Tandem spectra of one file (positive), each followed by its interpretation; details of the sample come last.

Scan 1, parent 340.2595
340.259 100 precursor
322.249 67 C18H32N3O2+ (H2O lost)
209.165 60 C12H21N2O+
114.092 48 C6H12NO+
96.081 45 C6H10N+
227.175 43 C12H23N2O2+
116.071 41 C5H10NO2+
123.081 28
109.065 27 C7H9O+
99.045 26 C5H7O2+
111.081 22 C7H11O+
95.050 20 C6H7O+
107.086 19 C8H11+
135.081 19 C9H11O+
137.060 19 C8H9O2+
113.108 18 C6H13N2+
97.065 16 C6H9O+
93.070 16 C7H9+
125.096 16 C8H13O+
153.091 16 C9H13O2+
323.252 16
83.050 15 C5H7O+
149.096 15 C10H13O+
323.190 13
151.077 13
85.065 12 C5H9O+
121.065 12 C8H9O+
101.060 11 C5H9O2+
95.086 11 C7H11+
165.091 11 C10H13O2+
125.060 11 C7H9O2+
127.076 11 C7H11O2+
139.077 10
86.097 10 C5H12N+
119.086 10 C9H11+
147.080 9 C10H11O+
Call: Tentative composition C18H34N3O3+. It comes off at 143 s.
Structure candidates for C18H33N3O3 [M+H]+, most likely first: O=C1CCCCCNC(=O)CCCCCNC(=O)CCCCCN1 (0.44) | 1,3,5-tris(oxolan-2-ylmethyl)-1,3,5-triazinane, C1COC(CN2CN(CC3CCCO3)CN(CC3CCCO3)C2)C1 (0.03) | something else (0.53)

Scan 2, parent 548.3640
89.060 100 C4H9O2+
133.086 83 C6H13O3+
177.112 28 C8H17O4+
503.306 16 C22H47O12+ (C2H7N lost)
548.364 11 precursor
87.045 10 C4H7O2+
134.089 7
504.309 6
221.138 5 C10H21O5+
90.064 5
131.070 4 C6H11O3+
249.112 4
178.116 3
283.175 2
320.101 2
175.096 2
Call: Ion C24H54NO12+, likely [M+NH4]+ of C24H50O12; structure open. Class: Organooxygen compounds. It comes off at 142 s.

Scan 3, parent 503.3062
89.060 100 C4H9O2+ (piece *CCOCCO)
133.086 56 C6H13O3+ (piece *CCOCCOCCO)
177.112 12 C8H17O4+ (piece *CCOCCOCCOCCO)
87.045 10 C4H7O2+
90.063 5
134.089 4
181.050 3
131.070 2 C6H11O3+
Call: Putatively undecaethylene glycol (C22H46O12, [M+H]+): OCCOCCOCCOCCOCCOCCOCCOCCOCCOCCOCCO. Class: Organooxygen compounds. Possibly an in-source product of scan 2. It comes off at 142 s.

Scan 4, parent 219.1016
219.102 100 precursor
189.091 88 C12H13O2+ (CH2O lost)
201.091 35 C13H13O2+ (H2O lost)
174.068 33 C11H10O2+•
159.080 23 C11H11O+ (C2H4O2 lost)
131.086 19 C10H11+ (C3H4O3 lost)
190.094 14
157.065 13 C11H9O+ (C2H6O2 lost)
141.070 12 C11H9+ (C2H6O3 lost)
175.075 11 C11H11O2+ (C2H4O lost)
169.065 10 C12H9O+ (CH6O2 lost)
129.070 10 C10H9+ (C3H6O3 lost)
186.068 9 C12H10O2+•
191.107 7 C12H15O2+ (CO lost)
158.073 6
202.094 5
170.072 4
160.084 3
161.096 3
187.074 3
132.089 2
131.049 2
137.060 2
188.083 2
145.065 2
160.052 2
144.057 2
Call: The ion is C13H15O3+. Possibly formed in the source. It comes off at 142 s.

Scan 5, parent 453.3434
453.343 100 precursor
435.333 66 C24H43N4O3+ (H2O lost)
209.165 43 C12H21N2O+
322.248 38 C18H32N3O2+
114.092 38 C6H12NO+
436.336 24
96.081 13 C6H10N+
226.191 13 C12H24N3O+
228.159 12 C12H22NO3+
323.252 10
113.108 7 C6H13N2+
210.168 6
340.257 6
227.175 6 C12H23N2O2+
339.275 4 C18H35N4O2+
208.181 3 C12H22N3+
321.264 3 C18H33N4O+
437.339 3
115.095 3
229.162 2
227.195 2
Call: The ion is C24H45N4O4+. Class: Lactams. It comes off at 142 s.

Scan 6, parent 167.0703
167.070 100 precursor
107.086 18
111.044 16 C6H7O2+ (C3H4O lost)
109.065 13 C7H9O+ (C2H2O2 lost)
125.060 11 C7H9O2+ (C2H2O lost)
149.096 9
84.960 8
121.101 8
123.044 8 C7H7O2+ (C2H4O lost)
93.070 7 C7H9+ (C2H2O3 lost)
81.070 6 C6H9+ (C3H2O3 lost)
123.081 5
141.055 5 C7H9O3+ (C2H2 lost)
79.055 5 C6H7+ (C3H4O3 lost)
95.086 5 C7H11+ (C2O3 lost)
149.060 4 C9H9O2+ (H2O lost)
151.039 4 C8H7O3+ (CH4 lost)
125.096 3
105.070 3 C8H9+ (CH2O3 lost)
109.101 3
152.047 3 C8H8O3+•
93.034 3 C6H5O+ (C3H6O2 lost)
95.050 3 C6H7O+ (C3H4O2 lost)
121.065 3 C8H9O+ (CH2O2 lost)
124.053 3
123.117 2
131.086 2
91.055 2 C7H7+ (C2H4O3 lost)
111.081 2 C7H11O+ (C2O2 lost)
113.024 2 C5H5O3+ (C4H6 lost)
85.065 2 C5H9O+ (C4H2O2 lost)
109.029 2 C6H5O2+ (C3H6O lost)
78.047 2 C6H6+•
107.050 2 C7H7O+ (C2H4O2 lost)
97.065 2 C6H9O+ (C3H2O2 lost)
151.076 2
Call: The ion is C9H11O3+. It comes off at 145 s.

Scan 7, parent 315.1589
279.138 100 C19H19O2+ (2 H2O lost)
211.075 75 C14H11O2+
225.091 32 C15H13O2+ (C4H10O2 lost)
237.091 28 C16H13O2+ (C3H10O2 lost)
280.141 26
149.060 24 C9H9O2+
212.079 14
241.086 11 C15H13O3+ (C4H10O lost)
107.049 10 C7H7O+
131.049 10 C9H7O+
99.045 10 C5H7O2+
199.076 9 C13H11O2+
137.060 9 C8H9O2+
238.094 7
111.044 7 C6H7O2+
226.094 7
123.044 7 C7H7O2+
297.147 7 C19H21O3+ (H2O lost)
161.096 7 C11H13O+
151.075 6 C9H11O2+
101.060 6 C5H9O2+
281.141 6
87.044 6 C4H7O2+
102.092 6
223.076 6
95.050 5 C6H7O+
115.039 5 C5H7O3+
105.034 5 C7H5O+
133.065 5 C9H9O+
151.039 4 C8H7O3+
129.055 4 C6H9O3+
153.018 4 C7H5O4+
81.070 4 C6H9+
109.065 4 C7H9O+
175.075 4 C11H11O2+
167.070 4
Call: The ion is C19H23O4+. It comes off at 144 s.

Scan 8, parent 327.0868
175.039 100 C10H7O3+
211.075 59 C14H11O2+
327.086 38 precursor
225.091 37 C15H13O2+
163.039 19 C9H7O3+
147.044 17 C9H7O2+
176.042 14
205.049 14 C11H9O4+
123.044 13 C7H7O2+
212.079 10
309.112 9
177.055 8 C10H9O3+
263.106 8
226.094 8
189.055 6 C11H9O3+
291.100 6
253.086 6 C16H13O3+ (C2H2O3 lost)
223.075 6 C15H11O2+
249.091 6 C17H13O2+ (CH2O4 lost)
217.049 5 C12H9O4+
165.055 5 C9H9O3+
109.065 5 C7H9O+
267.101 5
99.045 4 C5H7O2+
309.076 4 C18H13O5+ (H2O lost)
123.081 4
95.050 4
125.096 3
89.060 3
245.096 3
273.091 3
107.086 3
137.060 3
163.111 3
97.065 3
163.075 3
Call: The ion is C18H15O6+. It comes off at 144 s.

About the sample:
Listed for the study as a whole: Homo sapiens, environmental samples
Instrument: Orbitrap (Q-Exactive)
Preparation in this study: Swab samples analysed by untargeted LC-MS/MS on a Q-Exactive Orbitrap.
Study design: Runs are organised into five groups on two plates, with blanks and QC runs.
Material: swab
MassIVE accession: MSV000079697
